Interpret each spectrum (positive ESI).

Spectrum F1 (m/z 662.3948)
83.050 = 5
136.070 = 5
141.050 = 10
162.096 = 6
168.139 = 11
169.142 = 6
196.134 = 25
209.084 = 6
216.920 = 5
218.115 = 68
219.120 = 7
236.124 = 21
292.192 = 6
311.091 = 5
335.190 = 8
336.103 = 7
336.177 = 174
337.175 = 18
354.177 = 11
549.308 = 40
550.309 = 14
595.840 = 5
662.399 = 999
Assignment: Formula C33H57N3O9, ion [M+Na]+. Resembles Enniatin B (CC(C)C1OC(=O)C(C(C)C)N(C)C(=O)C(C(C)C)OC(=O)C(C(C)C)N(C)C(=O)C(C(C)C)OC(=O)C(C(C)C)N(C)C1=O) but not peak for peak; possibly an isomer. Class: Organic acids and derivatives > Peptidomimetics. Elutes at 461 s.
Peaks:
- 141.050 C2H9N2O5+
- 196.134 C11H18NO2+
- 218.115 C11H17NNaO2+
- 236.124 C8H18N3O5+
- 662.399 C33H57N3NaO9+ precursor

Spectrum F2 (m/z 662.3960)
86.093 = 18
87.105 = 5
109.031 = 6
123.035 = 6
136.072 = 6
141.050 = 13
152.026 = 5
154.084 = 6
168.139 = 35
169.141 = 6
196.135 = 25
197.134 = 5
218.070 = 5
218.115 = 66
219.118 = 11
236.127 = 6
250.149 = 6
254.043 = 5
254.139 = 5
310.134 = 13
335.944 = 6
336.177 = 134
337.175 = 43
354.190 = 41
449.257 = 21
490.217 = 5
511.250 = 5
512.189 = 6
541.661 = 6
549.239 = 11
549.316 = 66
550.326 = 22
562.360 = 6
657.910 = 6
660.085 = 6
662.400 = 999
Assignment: C33H57N3O9, [M+Na]+: Enniatin B or an isomer (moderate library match). C1(C(C)C)OC(=O)C(C(C)C)N(C)C(=O)C(C(C)C)OC(=O)C(C(C)C)N(C)C(=O)C(C(C)C)OC(=O)C(C(C)C)N(C)C1=O. Belongs to Peptidomimetics. Elutes at 456 s.
Peaks:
- 141.050 C2H9N2O5+
- 168.139 C10H18NO+
- 218.115 C11H17NNaO2+
- 236.127 C13H18NO3+
- 336.177 C16H27NNaO5+
- 354.190 C18H28NO6+
- 662.400 C33H57N3NaO9+ precursor

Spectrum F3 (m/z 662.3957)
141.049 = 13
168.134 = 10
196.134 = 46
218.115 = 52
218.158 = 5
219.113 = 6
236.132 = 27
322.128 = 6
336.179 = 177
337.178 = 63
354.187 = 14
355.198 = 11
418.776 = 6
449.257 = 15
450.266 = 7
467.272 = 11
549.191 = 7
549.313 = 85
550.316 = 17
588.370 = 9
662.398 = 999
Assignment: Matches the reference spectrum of Enniatin B. Formula C33H57N3O9, ion [M+Na]+, structure CC(C)C1OC(=O)C(C(C)C)N(C)C(=O)C(C(C)C)OC(=O)C(C(C)C)N(C)C(=O)C(C(C)C)OC(=O)C(C(C)C)N(C)C1=O. Class: Peptidomimetics. Elutes at 452 s.
Peaks:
- 141.049 C2H9N2O5+
- 218.115 C11H17NNaO2+
- 336.179 C18H26NO5+
- 354.187 C13H28N3O8+
- 549.313 C27H46N2NaO8+
- 662.398 C33H57N3NaO9+ precursor

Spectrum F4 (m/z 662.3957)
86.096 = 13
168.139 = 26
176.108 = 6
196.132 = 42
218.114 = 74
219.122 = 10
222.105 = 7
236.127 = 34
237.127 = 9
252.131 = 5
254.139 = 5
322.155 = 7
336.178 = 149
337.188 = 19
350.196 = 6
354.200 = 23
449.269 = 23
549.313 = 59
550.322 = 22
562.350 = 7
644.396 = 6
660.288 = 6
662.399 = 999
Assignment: Enniatin B, C33H57N3O9, [M+Na]+, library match (level 2). SMILES CC(C)C1OC(=O)C(C(C)C)N(C)C(=O)C(C(C)C)OC(=O)C(C(C)C)N(C)C(=O)C(C(C)C)OC(=O)C(C(C)C)N(C)C1=O. (Peptidomimetics). Elutes at 451 s.
Peaks:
- 86.096 C5H12N+
- 196.132 C11H18NO2+
- 219.122 C10H19O5+
- 236.127 C13H18NO3+
- 336.178 C16H27NNaO5+
- 337.188 C19H26N2NaO2+
- 549.313 C27H46N2NaO8+
- 550.322 C27H47N2NaO8+•
- 662.399 C33H57N3NaO9+ precursor

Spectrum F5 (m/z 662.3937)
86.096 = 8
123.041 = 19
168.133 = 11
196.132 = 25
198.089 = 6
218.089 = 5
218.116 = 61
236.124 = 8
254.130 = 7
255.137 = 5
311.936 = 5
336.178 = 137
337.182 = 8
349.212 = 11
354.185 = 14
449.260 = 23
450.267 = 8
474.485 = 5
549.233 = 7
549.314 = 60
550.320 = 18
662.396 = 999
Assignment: [M+Na]+, C33H57N3O9, CN1C(=O)C(C(C)C)OC(=O)C(C(C)C)N(C)C(=O)C(C(C)C)OC(=O)C(C(C)C)N(C)C(=O)C(C(C)C)OC(=O)C1C(C)C, Enniatin B [level 2]. Belongs to Organic acids and derivatives > Peptidomimetics. Elutes at 454 s.
Peaks:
- 86.096 C5H12N+
- 236.124 C8H18N3O5+
- 336.178 C16H27NNaO5+
- 449.260 C22H38N2NaO6+
- 662.396 C33H57N3NaO9+ precursor

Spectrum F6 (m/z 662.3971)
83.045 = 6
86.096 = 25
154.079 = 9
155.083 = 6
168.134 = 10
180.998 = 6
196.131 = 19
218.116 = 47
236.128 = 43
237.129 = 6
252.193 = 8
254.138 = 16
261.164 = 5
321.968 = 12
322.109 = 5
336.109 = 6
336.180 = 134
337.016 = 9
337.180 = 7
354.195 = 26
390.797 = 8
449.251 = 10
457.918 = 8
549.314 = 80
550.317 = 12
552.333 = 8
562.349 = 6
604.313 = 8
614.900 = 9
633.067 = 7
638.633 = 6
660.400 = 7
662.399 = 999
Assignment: C33H57N3O9, [M+Na]+: Enniatin B or an isomer (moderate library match). C(C)(C)C1C(=O)OC(C(C)C)C(=O)N(C)C(C(C)C)C(=O)OC(C(C)C)C(=O)N(C)C(C(C)C)C(=O)OC(C(C)C)C(=O)N1C. Class: Organic acids and derivatives / Peptidomimetics. Elutes at 463 s.
Peaks:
- 86.096 C5H12N+
- 218.116 C13H16NO2+
- 236.128 C13H18NO3+
- 254.138 C13H20NO4+
- 336.180 C18H26NO5+
- 662.399 C33H57N3NaO9+ precursor

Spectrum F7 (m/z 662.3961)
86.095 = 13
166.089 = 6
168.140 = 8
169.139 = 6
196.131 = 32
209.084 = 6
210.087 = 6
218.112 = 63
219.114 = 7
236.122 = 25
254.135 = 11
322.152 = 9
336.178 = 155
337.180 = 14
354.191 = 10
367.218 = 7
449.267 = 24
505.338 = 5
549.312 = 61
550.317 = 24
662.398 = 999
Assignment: Enniatin B, C33H57N3O9, [M+Na]+, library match (level 2). SMILES CC(C)C1OC(=O)C(C(C)C)N(C)C(=O)C(C(C)C)OC(=O)C(C(C)C)N(C)C(=O)C(C(C)C)OC(=O)C(C(C)C)N(C)C1=O A positional isomer or stereoisomer could give the same spectrum. Compound class: Organic acids and derivatives / Peptidomimetics. Elutes at 456 s.
Peaks:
- 196.131 C9H19NNaO2+
- 218.112 C8H16N3O4+
- 336.178 C16H27NNaO5+
- 354.191 C18H28NO6+
- 549.312 C27H46N2NaO8+
- 662.398 C33H57N3NaO9+ precursor

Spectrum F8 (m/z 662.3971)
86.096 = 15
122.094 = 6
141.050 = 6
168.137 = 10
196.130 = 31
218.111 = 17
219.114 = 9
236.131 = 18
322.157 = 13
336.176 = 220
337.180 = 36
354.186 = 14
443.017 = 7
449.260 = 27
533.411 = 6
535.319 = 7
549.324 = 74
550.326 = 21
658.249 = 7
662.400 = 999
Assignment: [M+Na]+ of Enniatin B (C33H57N3O9); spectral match. CC(C)C1OC(=O)C(C(C)C)N(C)C(=O)C(C(C)C)OC(=O)C(C(C)C)N(C)C(=O)C(C(C)C)OC(=O)C(C(C)C)N(C)C1=O. Class: Peptidomimetics. Elutes at 453 s.
Peaks:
- 86.096 C5H12N+
- 141.050 C2H9N2O5+
- 196.130 C9H19NNaO2+
- 218.111 C6H17N3NaO4+
- 336.176 C13H26N3O7+
- 354.186 C13H28N3O8+
- 449.260 C22H38N2NaO6+
- 662.400 C33H57N3NaO9+ precursor

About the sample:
Instrument: Maxis II HD Bruker q-TOF
Run details: run type: standard
Title: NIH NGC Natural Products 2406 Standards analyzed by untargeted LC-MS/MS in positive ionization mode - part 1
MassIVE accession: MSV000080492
